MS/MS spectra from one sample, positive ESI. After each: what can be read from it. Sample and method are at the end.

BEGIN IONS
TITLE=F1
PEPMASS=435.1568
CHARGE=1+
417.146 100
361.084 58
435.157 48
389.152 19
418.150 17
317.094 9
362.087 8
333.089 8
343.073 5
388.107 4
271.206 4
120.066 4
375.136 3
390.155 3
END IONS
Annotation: C23H28ClO6+; most likely C23H27ClO6 as [M+H]+. No structure assigned. Retention time: 333 s.
Fragment ions: 435.157 = C23H28ClO6+ precursor | 417.146 = C23H26ClO5+ | 389.152 = C22H26ClO4+ | 361.084 = C19H18ClO5+ | 333.089 = C18H18ClO4+ | 317.094 = C18H18ClO3+
Candidates for C23H27ClO6 [M+H]+, with the chance of each: chaetomugilin D, CCC(C)C=CC1=CC2=C(Cl)C(=O)C3(C)OC4(O)C(C)C(C)OC(=O)C4C3C2=CO1 0.08 | CCC(C)C=CC1=CC2=C(Cl)C(=O)C3OC4(O)C(C)C(C)OC(=O)C4(C)C3C2=CO1 0.03 | none of these 0.89

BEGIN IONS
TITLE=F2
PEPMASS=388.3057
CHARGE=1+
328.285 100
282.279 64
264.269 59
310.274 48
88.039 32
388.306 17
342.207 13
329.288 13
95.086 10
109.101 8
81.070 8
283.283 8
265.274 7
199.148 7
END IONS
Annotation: C21H42NO5+; most likely C21H41NO5 as [M+H]+. No structure assigned. Retention time: 339 s.
Fragment ions: 388.306 = C21H42NO5+ precursor | 328.285 = C19H38NO3+ | 310.274 = C19H36NO2+ | 282.279 = C18H36NO+ | 264.269 = C18H34N+ | 199.148 = C15H19+ | 109.101 = C8H13+ | 95.086 = C7H11+ | 88.039 = C3H6NO2+ | 81.070 = C6H9+

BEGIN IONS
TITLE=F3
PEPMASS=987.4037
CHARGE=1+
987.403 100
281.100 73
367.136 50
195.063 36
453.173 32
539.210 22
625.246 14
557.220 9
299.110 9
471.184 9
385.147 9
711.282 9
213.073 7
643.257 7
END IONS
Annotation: C44H68NaO23+; most likely C44H68O23 as [M+Na]+. No structure assigned. Class: Carboxylic acids and derivatives. Retention time: 378 s.
Fragment ions: 987.403 = C44H68NaO23+ precursor | 711.282 = C32H48NaO16+ | 643.257 = C28H44NaO15+ | 625.246 = C28H42NaO14+ | 557.220 = C24H38NaO13+ | 471.184 = C20H32NaO11+ | 453.173 = C20H30NaO10+ | 385.147 = C16H26NaO9+ | 367.136 = C16H24NaO8+ | 299.110 = C12H20NaO7+ | 281.100 = C12H18NaO6+ | 213.073 = C8H14NaO5+ | 195.063 = C8H12NaO4+
Candidates for C44H68O23 [M+Na]+, with the chance of each: CC(O)CC(=O)OC(C)CC(=O)OC(C)CC(=O)OC(C)CC(=O)OC(C)CC(=O)OC(C)CC(=O)OC(C)CC(=O)OC(C)CC(=O)OC(C)CC(=O)OC(C)CC(=O)OC(C)CC(=O)O (in silico) 0.22 | none of these 0.78

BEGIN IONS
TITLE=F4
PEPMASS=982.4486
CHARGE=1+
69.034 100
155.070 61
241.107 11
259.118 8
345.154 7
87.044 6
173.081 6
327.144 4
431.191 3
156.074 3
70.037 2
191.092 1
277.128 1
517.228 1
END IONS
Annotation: C44H72NO23+; most likely C44H68O23 as [M+NH4]+. No structure assigned. Retention time: 378 s.
Fragment ions: 345.154 = C16H25O8+ | 259.118 = C12H19O6+ | 241.107 = C12H17O5+ | 173.081 = C8H13O4+ | 155.070 = C8H11O3+ | 87.044 = C4H7O2+ | 69.034 = C4H5O+
Candidates for C44H68O23 [M+NH4]+, with the chance of each: CC(O)CC(=O)OC(C)CC(=O)OC(C)CC(=O)OC(C)CC(=O)OC(C)CC(=O)OC(C)CC(=O)OC(C)CC(=O)OC(C)CC(=O)OC(C)CC(=O)OC(C)CC(=O)OC(C)CC(=O)O (in silico) 0.19 | none of these 0.81

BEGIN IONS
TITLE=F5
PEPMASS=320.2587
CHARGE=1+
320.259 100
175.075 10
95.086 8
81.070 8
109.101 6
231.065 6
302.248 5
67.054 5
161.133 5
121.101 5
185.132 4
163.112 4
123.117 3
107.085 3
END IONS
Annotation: Composition C20H34NO2+; not identified further. Retention time: 382 s.
Fragment ions: 320.259 = C20H34NO2+ precursor | 302.248 = C20H32NO+ | 175.075 = C11H11O2+ | 163.112 = C11H15O+ | 161.133 = C12H17+ | 123.117 = C9H15+ | 121.101 = C9H13+ | 109.101 = C8H13+ | 107.085 = C8H11+ | 95.086 = C7H11+ | 81.070 = C6H9+ | 67.054 = C5H7+

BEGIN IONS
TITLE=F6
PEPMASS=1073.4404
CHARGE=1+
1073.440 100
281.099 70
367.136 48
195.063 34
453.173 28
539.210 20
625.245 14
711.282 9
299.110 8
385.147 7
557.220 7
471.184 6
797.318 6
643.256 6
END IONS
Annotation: C48H74NaO25+; most likely C48H74O25 as [M+Na]+. No structure assigned. Class: Carboxylic acids and derivatives. Retention time: 390 s.
Fragment ions: 1073.440 = C48H74NaO25+ precursor | 797.318 = C36H54NaO18+ | 711.282 = C32H48NaO16+ | 643.256 = C28H44NaO15+ | 625.245 = C28H42NaO14+ | 471.184 = C20H32NaO11+ | 453.173 = C20H30NaO10+ | 385.147 = C16H26NaO9+ | 367.136 = C16H24NaO8+ | 299.110 = C12H20NaO7+ | 281.099 = C12H18NaO6+ | 195.063 = C8H12NaO4+
Candidates for C48H74O25 [M+Na]+, with the chance of each: CC(O)CC(=O)OC(C)CC(=O)OC(C)CC(=O)OC(C)CC(=O)OC(C)CC(=O)OC(C)CC(=O)OC(C)CC(=O)OC(C)CC(=O)OC(C)CC(=O)OC(C)CC(=O)OC(C)CC(=O)OC(C)CC(=O)O (in silico) 0.22 | none of these 0.78

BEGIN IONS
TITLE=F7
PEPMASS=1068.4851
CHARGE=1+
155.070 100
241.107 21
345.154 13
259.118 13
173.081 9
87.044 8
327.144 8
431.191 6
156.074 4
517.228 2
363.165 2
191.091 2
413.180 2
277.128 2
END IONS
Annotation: C48H78NO25+; most likely C48H74O25 as [M+NH4]+. No structure assigned. Class: Carboxylic acids and derivatives. Retention time: 391 s.
Fragment ions: 431.191 = C20H31O10+ | 345.154 = C16H25O8+ | 327.144 = C16H23O7+ | 259.118 = C12H19O6+ | 241.107 = C12H17O5+ | 173.081 = C8H13O4+ | 155.070 = C8H11O3+ | 87.044 = C4H7O2+
Candidates for C48H74O25 [M+NH4]+, with the chance of each: CC(O)CC(=O)OC(C)CC(=O)OC(C)CC(=O)OC(C)CC(=O)OC(C)CC(=O)OC(C)CC(=O)OC(C)CC(=O)OC(C)CC(=O)OC(C)CC(=O)OC(C)CC(=O)OC(C)CC(=O)OC(C)CC(=O)O (in silico) 0.21 | none of these 0.79

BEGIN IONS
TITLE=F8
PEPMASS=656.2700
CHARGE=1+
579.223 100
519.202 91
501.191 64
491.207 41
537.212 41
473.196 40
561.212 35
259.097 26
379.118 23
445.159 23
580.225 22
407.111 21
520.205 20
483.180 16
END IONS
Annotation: Composition C34H42NO12+; not identified further. Retention time: 394 s.
Fragment ions: 579.223 = C32H35O10+ | 561.212 = C32H33O9+ | 537.212 = C30H33O9+ | 519.202 = C30H31O8+ | 491.207 = C29H31O7+ | 473.196 = C29H29O6+ | 445.159 = C19H27NO11+• | 407.111 = C23H19O7+ | 379.118 = C22H19O6+ | 259.097 = C15H15O4+

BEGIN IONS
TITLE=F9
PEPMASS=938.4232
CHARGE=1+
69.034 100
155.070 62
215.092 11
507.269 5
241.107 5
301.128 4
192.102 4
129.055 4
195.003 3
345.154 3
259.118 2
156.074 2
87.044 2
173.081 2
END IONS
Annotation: C42H68NO22+; most likely C42H64O22 as [M+NH4]+. No structure assigned. Class: Carboxylic acids and derivatives. Retention time: 396 s.
Fragment ions: 507.269 = C38H35O+ | 301.128 = C14H21O7+ | 241.107 = C12H17O5+ | 215.092 = C10H15O5+ | 155.070 = C8H11O3+ | 69.034 = C4H5O+
Candidates for C42H64O22 [M+NH4]+, with the chance of each: CC(=O)OC(C)CC(=O)OC(C)CC(=O)OC(C)CC(=O)OC(C)CC(=O)OC(C)CC(=O)OC(C)CC(=O)OC(C)CC(=O)OC(C)CC(=O)OC(C)CC(=O)OC(C)CC(=O)O (in silico) 0.22 | none of these 0.78

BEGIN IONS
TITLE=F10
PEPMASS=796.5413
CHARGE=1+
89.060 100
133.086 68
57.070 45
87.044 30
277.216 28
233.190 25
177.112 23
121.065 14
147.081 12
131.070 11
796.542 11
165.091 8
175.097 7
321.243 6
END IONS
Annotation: C40H78NO14+; most likely C40H74O14 as [M+NH4]+. No structure assigned. Class: Benzene and substituted derivatives. Retention time: 397 s.
Fragment ions: 796.542 = C40H78NO14+ precursor | 321.243 = C20H33O3+ | 277.216 = C18H29O2+ | 233.190 = C16H25O+ | 177.112 = C8H17O4+ | 175.097 = C8H15O4+ | 165.091 = C10H13O2+ | 147.081 = C10H11O+ | 133.086 = C6H13O3+ | 131.070 = C6H11O3+ | 121.065 = C8H9O+ | 89.060 = C4H9O2+ | 87.044 = C4H7O2+ | 57.070 = C4H9+
Candidates for C40H74O14 [M+NH4]+, with the chance of each: Triton X-100.13, CC(C)(C)CC(C)(C)c1ccc(OCCOCCOCCOCCOCCOCCOCCOCCOCCOCCOCCOCCOCCO)cc1 0.48 | CCCCCCCCc1ccc(OCCOCCOCCOCCOCCOCCOCCOCCOCCOCCOCCOCCOCCO)cc1 0.15 | none of these 0.37

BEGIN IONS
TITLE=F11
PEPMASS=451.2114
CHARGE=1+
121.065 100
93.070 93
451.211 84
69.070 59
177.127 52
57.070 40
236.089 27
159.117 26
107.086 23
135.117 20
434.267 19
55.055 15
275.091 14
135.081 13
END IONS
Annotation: Composition C27H31O6+; not identified further. Retention time: 397 s.
Fragment ions: 451.211 = C27H31O6+ precursor | 275.091 = C15H15O5+ | 177.127 = C12H17O+ | 159.117 = C12H15+ | 135.117 = C10H15+ | 135.081 = C9H11O+ | 121.065 = C8H9O+ | 107.086 = C8H11+ | 93.070 = C7H9+ | 69.070 = C5H9+ | 57.070 = C4H9+ | 55.055 = C4H7+

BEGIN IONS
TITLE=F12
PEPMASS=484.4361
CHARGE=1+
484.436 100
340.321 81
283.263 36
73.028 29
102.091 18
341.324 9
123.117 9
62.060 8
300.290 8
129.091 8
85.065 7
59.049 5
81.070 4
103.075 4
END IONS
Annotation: Ion formula probably C29H58NO4+. Retention time: 434 s.
Fragment ions: 484.436 = C29H58NO4+ precursor | 340.321 = C21H42NO2+ | 300.290 = C18H38NO2+ | 283.263 = C18H35O2+ | 129.091 = C7H13O2+ | 123.117 = C9H15+ | 103.075 = C5H11O2+ | 102.091 = C5H12NO+ | 85.065 = C5H9O+ | 81.070 = C6H9+ | 73.028 = C3H5O2+ | 62.060 = C2H8NO+ | 59.049 = C3H7O+

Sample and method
MS platform: Q Exactive
Method: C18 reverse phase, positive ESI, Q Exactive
Run type: pooled QC
Project: Chemical and Genetic Fungal Diversity
Keywords: LCMS, ALTERNARIA
